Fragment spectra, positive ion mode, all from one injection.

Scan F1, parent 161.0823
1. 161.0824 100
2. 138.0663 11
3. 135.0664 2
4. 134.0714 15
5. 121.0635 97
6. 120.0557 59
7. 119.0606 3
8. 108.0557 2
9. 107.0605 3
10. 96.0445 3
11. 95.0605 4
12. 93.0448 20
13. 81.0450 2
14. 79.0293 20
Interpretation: Composition C8H9N4+; not identified further. RT 11.9 min.
Fragment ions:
- 79.0293 C4H3N2+ loss of C4H6N2
- 93.0448 C5H5N2+ loss of C3H4N2
- 95.0605 C5H7N2+ loss of C3H2N2
- 120.0557 C6H6N3+ loss of C2H3N
- 121.0635 C6H7N3+•
- 134.0714 C7H8N3+ loss of HCN
- 161.0824 C8H9N4+ (precursor)

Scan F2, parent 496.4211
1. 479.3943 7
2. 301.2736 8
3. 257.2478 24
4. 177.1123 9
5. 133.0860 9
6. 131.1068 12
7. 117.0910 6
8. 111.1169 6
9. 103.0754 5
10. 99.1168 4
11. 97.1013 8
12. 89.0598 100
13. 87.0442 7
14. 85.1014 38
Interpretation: Likely formula C26H54O7 ([M+NH4]+, ion C26H58NO7+). Likely class: Organooxygen compounds. RT 11.3 min.
Fragment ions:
- 85.1014 C6H13+
- 87.0442 C4H7O2+
- 97.1013 C7H13+
- 99.1168 C7H15+
- 103.0754 C5H11O2+
- 111.1169 C8H15+
- 117.0910 C6H13O2+
- 131.1068 C7H15O2+
- 257.2478 C16H33O2+
- 479.3943 C26H55O7+ loss of NH3

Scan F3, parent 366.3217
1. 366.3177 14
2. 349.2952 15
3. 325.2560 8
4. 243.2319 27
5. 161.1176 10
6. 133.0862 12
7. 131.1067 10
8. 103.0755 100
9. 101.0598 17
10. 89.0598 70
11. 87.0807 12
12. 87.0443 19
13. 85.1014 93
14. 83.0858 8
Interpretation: Likely formula C19H40O5 ([M+NH4]+, ion C19H44NO5+). Likely class: Organooxygen compounds. RT 11.2 min.
Fragment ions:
- 83.0858 C6H11+
- 85.1014 C6H13+
- 87.0443 C4H7O2+
- 87.0807 C5H11O+
- 101.0598 C5H9O2+
- 103.0755 C5H11O2+
- 131.1067 C7H15O2+
- 161.1176 C8H17O3+
- 349.2952 C19H41O5+ loss of NH3
- 366.3177 C19H44NO5+ (precursor)

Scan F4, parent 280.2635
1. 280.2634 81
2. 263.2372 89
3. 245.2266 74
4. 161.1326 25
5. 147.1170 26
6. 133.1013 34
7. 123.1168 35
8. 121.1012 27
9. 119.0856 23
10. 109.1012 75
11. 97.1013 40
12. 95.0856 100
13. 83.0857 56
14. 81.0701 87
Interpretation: Composition C18H34NO+; not identified further. Likely class: Fatty Acyls. RT 11.0 min.
Fragment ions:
- 81.0701 C6H9+ loss of C12H25NO
- 83.0857 C6H11+ loss of C12H23NO
- 95.0856 C7H11+ loss of C11H23NO
- 97.1013 C7H13+ loss of C11H21NO
- 109.1012 C8H13+ loss of C10H21NO
- 119.0856 C9H11+ loss of C9H23NO
- 121.1012 C9H13+ loss of C9H21NO
- 123.1168 C9H15+ loss of C9H19NO
- 133.1013 C10H13+ loss of C8H21NO
- 147.1170 C11H15+ loss of C7H19NO
- 245.2266 C18H29+ loss of H2O + NH3
- 263.2372 C18H31O+ loss of NH3
- 280.2634 C18H34NO+ (precursor)

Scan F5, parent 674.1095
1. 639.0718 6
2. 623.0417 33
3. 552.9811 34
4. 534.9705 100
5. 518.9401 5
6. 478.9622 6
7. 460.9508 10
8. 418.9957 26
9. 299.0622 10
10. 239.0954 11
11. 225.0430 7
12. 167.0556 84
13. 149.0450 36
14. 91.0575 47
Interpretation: Unassigned. RT 11.4 min.

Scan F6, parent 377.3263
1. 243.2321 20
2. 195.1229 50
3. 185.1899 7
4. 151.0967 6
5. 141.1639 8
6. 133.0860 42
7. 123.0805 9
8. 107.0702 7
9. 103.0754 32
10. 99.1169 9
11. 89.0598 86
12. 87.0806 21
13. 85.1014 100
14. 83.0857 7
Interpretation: Likely formula C21H44O5 ([M+H]+, ion C21H45O5+). Likely class: Organooxygen compounds. RT 11.1 min.
Fragment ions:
- 83.0857 C6H11+
- 85.1014 C6H13+
- 87.0806 C5H11O+
- 99.1169 C7H15+
- 103.0754 C5H11O2+
- 107.0702 C4H11O3+
- 123.0805 C8H11O+
- 141.1639 C10H21+
- 151.0967 C6H15O4+
- 185.1899 C12H25O+ loss of C9H20O4
- 195.1229 C8H19O5+ loss of C13H26
- 243.2321 C15H31O2+ loss of C6H14O3

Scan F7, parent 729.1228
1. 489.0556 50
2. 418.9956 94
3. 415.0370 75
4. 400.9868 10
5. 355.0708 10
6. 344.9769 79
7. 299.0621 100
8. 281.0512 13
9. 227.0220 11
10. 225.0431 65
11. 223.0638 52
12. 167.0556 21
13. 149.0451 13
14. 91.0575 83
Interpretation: No annotation. RT 11.4 min.

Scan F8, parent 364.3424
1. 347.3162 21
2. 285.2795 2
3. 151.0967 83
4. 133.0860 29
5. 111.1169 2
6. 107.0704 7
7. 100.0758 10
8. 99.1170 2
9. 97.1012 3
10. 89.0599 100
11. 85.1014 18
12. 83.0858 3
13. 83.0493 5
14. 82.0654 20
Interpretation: Composition C20H46NO4+; not identified further. Likely class: Organooxygen compounds. RT 11.5 min.
Fragment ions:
- 83.0493 C5H7O+
- 85.1014 C6H13+
- 107.0704 C4H11O3+
- 151.0967 C6H15O4+
- 347.3162 C20H43O4+ loss of NH3

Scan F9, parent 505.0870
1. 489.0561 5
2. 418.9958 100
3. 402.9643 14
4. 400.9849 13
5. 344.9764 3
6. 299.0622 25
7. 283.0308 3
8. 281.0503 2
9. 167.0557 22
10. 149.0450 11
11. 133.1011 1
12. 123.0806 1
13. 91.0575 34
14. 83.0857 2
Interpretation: Unknown. RT 11.1 min.

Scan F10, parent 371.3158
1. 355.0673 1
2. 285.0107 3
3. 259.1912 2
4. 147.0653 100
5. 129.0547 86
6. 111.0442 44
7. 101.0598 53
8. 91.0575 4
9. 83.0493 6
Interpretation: Formula C22H42O4, ion [M+H]+. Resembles Di(2-ethylhexyl) adipate (CCCCC(CC)COC(=O)CCCCC(=O)OCC(CC)CCCC) but not peak for peak; possibly an isomer. Belongs to Fatty Acyls. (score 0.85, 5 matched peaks). RT 12.0 min.
Fragment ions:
- 101.0598 C5H9O2+
- 111.0442 C6H7O2+
- 129.0547 C6H9O3+
- 147.0653 C6H11O4+
- 259.1912 C14H27O4+ loss of C8H16

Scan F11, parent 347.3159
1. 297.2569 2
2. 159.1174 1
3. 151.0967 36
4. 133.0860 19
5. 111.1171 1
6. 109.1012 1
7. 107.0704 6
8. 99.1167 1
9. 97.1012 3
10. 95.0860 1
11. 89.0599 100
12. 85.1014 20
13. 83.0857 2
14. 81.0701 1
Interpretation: Composition C20H43O4+; not identified further. Likely class: Organooxygen compounds. RT 11.5 min.
Fragment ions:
- 85.1014 C6H13+
- 107.0704 C4H11O3+
- 151.0967 C6H15O4+ loss of C14H28

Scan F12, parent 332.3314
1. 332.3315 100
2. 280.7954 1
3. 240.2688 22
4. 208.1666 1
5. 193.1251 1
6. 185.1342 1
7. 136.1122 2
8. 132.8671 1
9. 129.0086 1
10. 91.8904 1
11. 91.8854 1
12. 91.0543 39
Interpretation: Benzyl-dimethyl-tetradecylammonium, CCCCCCCCCCCCCC[N+](C)(C)Cc1ccccc1 or a close isomer (C23H42N, [M]+). Likely class: Benzene and substituted derivatives. RT 11.9 min.
Fragment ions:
- 91.0543 C7H7+
- 136.1122 C9H14N+ loss of C14H28
- 240.2688 C16H34N+ loss of C7H8
- 332.3315 C23H42N+ (precursor)
Candidates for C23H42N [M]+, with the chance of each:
- 97% Benzyl-dimethyl-tetradecylammonium, CCCCCCCCCCCCCC[N+](C)(C)Cc1ccccc1
- 3% something else

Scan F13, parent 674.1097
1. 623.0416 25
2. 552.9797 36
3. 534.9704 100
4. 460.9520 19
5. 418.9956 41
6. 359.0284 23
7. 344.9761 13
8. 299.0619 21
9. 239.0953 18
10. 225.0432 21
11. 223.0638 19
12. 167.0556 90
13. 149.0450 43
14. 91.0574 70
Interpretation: No confident match or formula. RT 11.7 min.

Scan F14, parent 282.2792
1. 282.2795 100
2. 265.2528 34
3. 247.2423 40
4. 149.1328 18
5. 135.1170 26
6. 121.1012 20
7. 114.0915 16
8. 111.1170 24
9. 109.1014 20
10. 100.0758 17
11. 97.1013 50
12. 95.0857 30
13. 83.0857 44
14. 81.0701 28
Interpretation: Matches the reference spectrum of FA 18:1 amide: C18H35NO, ion [M+H]+. Belongs to fatty acid amide. RT 11.4 min.
Fragment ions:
- 81.0701 C6H9+
- 83.0857 C6H11+ loss of C12H25NO
- 95.0857 C7H11+ loss of C11H25NO
- 97.1013 C7H13+ loss of C11H23NO
- 100.0758 C5H10NO+ loss of C13H26
- 109.1014 C8H13+ loss of C10H23NO
- 111.1170 C8H15+ loss of C10H21NO
- 114.0915 C6H12NO+ loss of C12H24
- 121.1012 C9H13+ loss of C9H23NO
- 135.1170 C10H15+ loss of C8H21NO
- 149.1328 C11H17+ loss of C7H19NO
- 247.2423 C18H31+ loss of H2O + NH3
- 265.2528 C18H33O+ loss of NH3
- 282.2795 C18H36NO+ (precursor)

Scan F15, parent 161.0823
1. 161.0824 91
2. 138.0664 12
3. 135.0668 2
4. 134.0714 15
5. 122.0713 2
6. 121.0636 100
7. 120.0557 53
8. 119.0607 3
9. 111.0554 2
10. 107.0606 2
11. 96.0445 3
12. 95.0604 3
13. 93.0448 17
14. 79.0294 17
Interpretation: Composition C8H9N4+; not identified further. RT 11.5 min.
Fragment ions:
- 79.0294 C4H3N2+ loss of C4H6N2
- 93.0448 C5H5N2+ loss of C3H4N2
- 120.0557 C6H6N3+ loss of C2H3N
- 121.0636 C6H7N3+•
- 134.0714 C7H8N3+ loss of HCN
- 161.0824 C8H9N4+ (precursor)

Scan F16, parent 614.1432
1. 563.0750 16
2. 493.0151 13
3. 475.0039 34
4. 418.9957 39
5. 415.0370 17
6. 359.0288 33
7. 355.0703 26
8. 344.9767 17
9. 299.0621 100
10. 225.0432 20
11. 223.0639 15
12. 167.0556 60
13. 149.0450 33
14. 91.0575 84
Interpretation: No annotation. RT 11.5 min.

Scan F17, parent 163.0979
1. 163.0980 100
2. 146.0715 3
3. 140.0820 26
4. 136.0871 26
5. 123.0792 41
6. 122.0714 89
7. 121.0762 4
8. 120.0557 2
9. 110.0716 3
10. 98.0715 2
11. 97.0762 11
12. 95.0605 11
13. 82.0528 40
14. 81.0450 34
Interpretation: Composition C8H11N4+; not identified further. RT 11.5 min.
Fragment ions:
- 81.0450 C4H5N2+ loss of C4H6N2
- 95.0605 C5H7N2+ loss of C3H4N2
- 97.0762 C5H9N2+ loss of C3H2N2
- 121.0762 C7H9N2+ loss of CH2N2
- 122.0714 C6H8N3+ loss of C2H3N
- 123.0792 C6H9N3+•
- 136.0871 C7H10N3+ loss of HCN
- 163.0980 C8H11N4+ (precursor)

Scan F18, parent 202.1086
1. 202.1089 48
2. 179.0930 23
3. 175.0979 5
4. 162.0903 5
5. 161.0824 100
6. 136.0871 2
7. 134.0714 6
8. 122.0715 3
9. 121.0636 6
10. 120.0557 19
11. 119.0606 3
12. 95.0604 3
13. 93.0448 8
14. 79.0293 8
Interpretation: Composition C10H12N5+; not identified further. RT 12.2 min.
Fragment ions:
- 79.0293 C4H3N2+ loss of C6H9N3
- 93.0448 C5H5N2+ loss of C5H7N3
- 120.0557 C6H6N3+ loss of C4H6N2
- 134.0714 C7H8N3+ loss of C3H4N2
- 161.0824 C8H9N4+ loss of C2H3N
- 175.0979 C9H11N4+ loss of HCN
- 202.1089 C10H12N5+ (precursor)

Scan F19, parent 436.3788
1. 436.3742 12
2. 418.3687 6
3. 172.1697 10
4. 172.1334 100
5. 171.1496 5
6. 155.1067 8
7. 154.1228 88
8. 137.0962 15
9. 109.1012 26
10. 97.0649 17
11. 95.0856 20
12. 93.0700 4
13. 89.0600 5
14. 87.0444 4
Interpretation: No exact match. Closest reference: FA 18:1 amide of gamma-aminobutyric acid ([M+H]+ 368.3159), shifted by +68.0626 (+C5H8). So [M+H]+ of C27H49NO3. The scaffold is a hypothesis. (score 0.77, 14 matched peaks). RT 11.6 min.
Fragment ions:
- 87.0444 C4H7O2+
- 93.0700 C7H9+
- 95.0856 C7H11+
- 97.0649 C6H9O+
- 109.1012 C8H13+
- 154.1228 C9H16NO+
- 155.1067 C9H15O2+
- 172.1334 C9H18NO2+
- 436.3742 C27H50NO3+ (precursor)

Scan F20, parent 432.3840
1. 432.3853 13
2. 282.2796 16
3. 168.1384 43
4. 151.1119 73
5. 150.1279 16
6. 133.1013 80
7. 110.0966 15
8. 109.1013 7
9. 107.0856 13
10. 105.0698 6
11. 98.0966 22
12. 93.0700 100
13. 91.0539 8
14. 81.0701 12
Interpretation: Likely formula C28H49NO2 ([M+H]+, ion C28H50NO2+). RT 11.8 min.
Fragment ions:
- 81.0701 C6H9+
- 91.0539 C7H7+
- 93.0700 C7H9+
- 98.0966 C6H12N+
- 105.0698 C8H9+
- 107.0856 C8H11+
- 109.1013 C8H13+
- 110.0966 C7H12N+
- 133.1013 C10H13+
- 150.1279 C10H16N+
- 151.1119 C10H15O+
- 168.1384 C10H18NO+
- 282.2796 C18H36NO+ loss of C10H14O
- 432.3853 C28H50NO2+ (precursor)

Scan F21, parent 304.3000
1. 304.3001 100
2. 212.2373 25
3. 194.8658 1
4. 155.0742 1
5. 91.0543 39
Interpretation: Composition C21H38N+; not identified further. Likely class: Benzene and substituted derivatives. RT 12.0 min.
Fragment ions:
- 91.0543 C7H7+
- 212.2373 C14H30N+ loss of C7H8
- 304.3001 C21H38N+ (precursor)

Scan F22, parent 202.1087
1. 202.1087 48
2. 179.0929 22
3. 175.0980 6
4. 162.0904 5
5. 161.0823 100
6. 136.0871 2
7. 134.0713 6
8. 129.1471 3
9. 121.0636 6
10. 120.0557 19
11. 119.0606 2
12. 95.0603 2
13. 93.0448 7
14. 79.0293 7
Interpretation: Composition C10H12N5+; not identified further. RT 11.8 min.
Fragment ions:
- 79.0293 C4H3N2+ loss of C6H9N3
- 93.0448 C5H5N2+ loss of C5H7N3
- 120.0557 C6H6N3+ loss of C4H6N2
- 134.0713 C7H8N3+ loss of C3H4N2
- 161.0823 C8H9N4+ loss of C2H3N
- 175.0980 C9H11N4+ loss of HCN
- 202.1087 C10H12N5+ (precursor)

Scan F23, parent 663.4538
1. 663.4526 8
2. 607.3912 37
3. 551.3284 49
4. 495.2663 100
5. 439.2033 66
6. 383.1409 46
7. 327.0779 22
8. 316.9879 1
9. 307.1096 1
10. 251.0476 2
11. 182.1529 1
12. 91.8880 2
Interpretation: [M+H]+, C42H63O4P, CC(C)(C)c1ccc(OP(=O)(Oc2ccc(C(C)(C)C)cc2C(C)(C)C)Oc2ccc(C(C)(C)C)cc2C(C)(C)C)c(C(C)(C)C)c1, Tris(2,4-di-tert-butylphenyl)phosphate [level 2]. (Organic acids and derivatives / Organic phosphoric acids and derivatives). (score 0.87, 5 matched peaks). RT 11.7 min.
Fragment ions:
- 383.1409 C22H24O4P+
- 439.2033 C26H32O4P+
- 495.2663 C30H40O4P+ loss of C12H24
- 551.3284 C34H48O4P+ loss of C8H16
- 607.3912 C38H56O4P+ loss of C4H8
- 663.4526 C42H64O4P+ (precursor)

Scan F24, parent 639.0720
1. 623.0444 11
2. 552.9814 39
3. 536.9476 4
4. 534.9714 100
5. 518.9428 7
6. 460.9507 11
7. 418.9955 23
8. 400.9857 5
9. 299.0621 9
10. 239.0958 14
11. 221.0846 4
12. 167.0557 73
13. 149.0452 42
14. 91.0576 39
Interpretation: No annotation. RT 11.4 min.

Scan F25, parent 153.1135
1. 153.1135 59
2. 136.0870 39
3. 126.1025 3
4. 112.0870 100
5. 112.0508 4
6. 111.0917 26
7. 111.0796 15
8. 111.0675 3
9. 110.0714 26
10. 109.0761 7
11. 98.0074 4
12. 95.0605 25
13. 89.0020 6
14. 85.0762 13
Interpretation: Composition C7H13N4+; not identified further. RT 12.0 min.
Fragment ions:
- 85.0762 C4H9N2+ loss of C3H4N2
- 95.0605 C5H7N2+ loss of C2H6N2
- 109.0761 C6H9N2+ loss of CH4N2
- 110.0714 C5H8N3+ loss of C2H5N
- 111.0917 C6H11N2+ loss of CH2N2
- 112.0870 C5H10N3+ loss of C2H3N
- 136.0870 C7H10N3+ loss of NH3
- 153.1135 C7H13N4+ (precursor)

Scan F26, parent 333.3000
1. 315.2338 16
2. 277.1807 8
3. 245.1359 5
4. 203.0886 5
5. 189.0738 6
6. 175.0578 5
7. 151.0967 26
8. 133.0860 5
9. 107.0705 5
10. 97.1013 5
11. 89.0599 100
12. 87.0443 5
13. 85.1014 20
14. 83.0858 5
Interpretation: Composition C19H41O4+; not identified further. Likely class: Organooxygen compounds. May be an in-source fragment. RT 11.1 min.
Fragment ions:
- 83.0858 C6H11+
- 85.1014 C6H13+
- 87.0443 C4H7O2+
- 97.1013 C7H13+
- 107.0705 C4H11O3+
- 151.0967 C6H15O4+ loss of C13H26

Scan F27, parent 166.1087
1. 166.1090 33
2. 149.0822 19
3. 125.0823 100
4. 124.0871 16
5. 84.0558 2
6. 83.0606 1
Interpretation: Composition C7H12N5+; not identified further. RT 12.1 min.
Fragment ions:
- 124.0871 C6H10N3+ loss of CH2N2
- 125.0823 C5H9N4+ loss of C2H3N
- 149.0822 C7H9N4+ loss of NH3
- 166.1090 C7H12N5+ (precursor)

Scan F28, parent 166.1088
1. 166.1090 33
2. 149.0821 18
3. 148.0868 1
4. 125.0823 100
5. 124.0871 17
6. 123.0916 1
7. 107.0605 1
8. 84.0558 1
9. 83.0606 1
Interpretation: Composition C7H12N5+; not identified further. RT 11.7 min.
Fragment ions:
- 124.0871 C6H10N3+ loss of CH2N2
- 125.0823 C5H9N4+ loss of C2H3N
- 149.0821 C7H9N4+ loss of NH3
- 166.1090 C7H12N5+ (precursor)

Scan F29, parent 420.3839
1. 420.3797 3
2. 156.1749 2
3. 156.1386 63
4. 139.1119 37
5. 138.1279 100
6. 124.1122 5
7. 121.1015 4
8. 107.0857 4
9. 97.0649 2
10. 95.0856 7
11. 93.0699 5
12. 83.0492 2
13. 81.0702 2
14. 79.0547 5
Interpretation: Composition C27H50NO2+; not identified further. RT 12.2 min.
Fragment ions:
- 79.0547 C6H7+
- 93.0699 C7H9+
- 95.0856 C7H11+
- 124.1122 C8H14N+
- 138.1279 C9H16N+
- 139.1119 C9H15O+
- 156.1386 C9H18NO+
- 420.3797 C27H50NO2+ (precursor)

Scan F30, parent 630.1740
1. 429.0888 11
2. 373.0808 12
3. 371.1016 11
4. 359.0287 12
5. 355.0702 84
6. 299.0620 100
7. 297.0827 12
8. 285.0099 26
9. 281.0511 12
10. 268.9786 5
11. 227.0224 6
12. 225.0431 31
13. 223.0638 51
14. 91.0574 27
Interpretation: Unassigned. RT 11.1 min.

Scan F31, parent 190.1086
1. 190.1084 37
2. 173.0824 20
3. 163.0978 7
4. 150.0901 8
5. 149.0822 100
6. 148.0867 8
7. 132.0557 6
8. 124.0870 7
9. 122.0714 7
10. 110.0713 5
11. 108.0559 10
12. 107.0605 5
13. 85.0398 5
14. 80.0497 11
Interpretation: Composition C9H12N5+; not identified further. RT 12.1 min.
Fragment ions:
- 80.0497 C5H6N+ loss of C4H6N4
- 107.0605 C6H7N2+ loss of C3H5N3
- 108.0559 C5H6N3+ loss of C4H6N2
- 110.0713 C5H8N3+ loss of C4H4N2
- 122.0714 C6H8N3+ loss of C3H4N2
- 124.0870 C6H10N3+ loss of C3H2N2
- 132.0557 C7H6N3+ loss of C2H6N2
- 148.0867 C8H10N3+ loss of CH2N2
- 149.0822 C7H9N4+ loss of C2H3N
- 163.0978 C8H11N4+ loss of HCN
- 173.0824 C9H9N4+ loss of NH3
- 190.1084 C9H12N5+ (precursor)

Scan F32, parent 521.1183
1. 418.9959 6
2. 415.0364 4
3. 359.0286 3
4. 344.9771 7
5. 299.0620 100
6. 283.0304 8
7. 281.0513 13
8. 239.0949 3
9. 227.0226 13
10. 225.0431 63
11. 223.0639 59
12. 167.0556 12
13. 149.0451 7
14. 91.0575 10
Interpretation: Not annotated. RT 11.9 min.

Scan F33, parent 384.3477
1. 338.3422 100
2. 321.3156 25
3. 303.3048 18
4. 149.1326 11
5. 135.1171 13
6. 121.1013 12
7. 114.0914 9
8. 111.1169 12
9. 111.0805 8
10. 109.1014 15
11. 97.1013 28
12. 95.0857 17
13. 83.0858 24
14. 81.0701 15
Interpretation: Likely formula C23H45NO3 ([M+H]+, ion C23H46NO3+). RT 11.5 min.
Fragment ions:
- 81.0701 C6H9+
- 83.0858 C6H11+
- 95.0857 C7H11+
- 97.1013 C7H13+
- 109.1014 C8H13+
- 111.0805 C7H11O+
- 111.1169 C8H15+
- 114.0914 C6H12NO+
- 121.1013 C9H13+
- 135.1171 C10H15+
- 149.1326 C11H17+
- 303.3048 C22H39+ loss of CH7NO3
- 321.3156 C22H41O+ loss of CH5NO2
- 338.3422 C22H44NO+ loss of CH2O2
Candidates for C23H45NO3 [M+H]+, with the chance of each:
- 14% 23-amino-23-oxotricosanoic acid, NC(=O)CCCCCCCCCCCCCCCCCCCCCC(=O)O
- 86% something else

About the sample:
Source given for the study: environmental samples
Acquired on: Q Exactive
Study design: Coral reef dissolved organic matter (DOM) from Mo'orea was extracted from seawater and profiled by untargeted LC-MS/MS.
Setting: coral reef, Mo'orea
Material: seawater DOM (PPL extract)
Method: Q Exactive LC-MS/MS, PPL extract
Dataset: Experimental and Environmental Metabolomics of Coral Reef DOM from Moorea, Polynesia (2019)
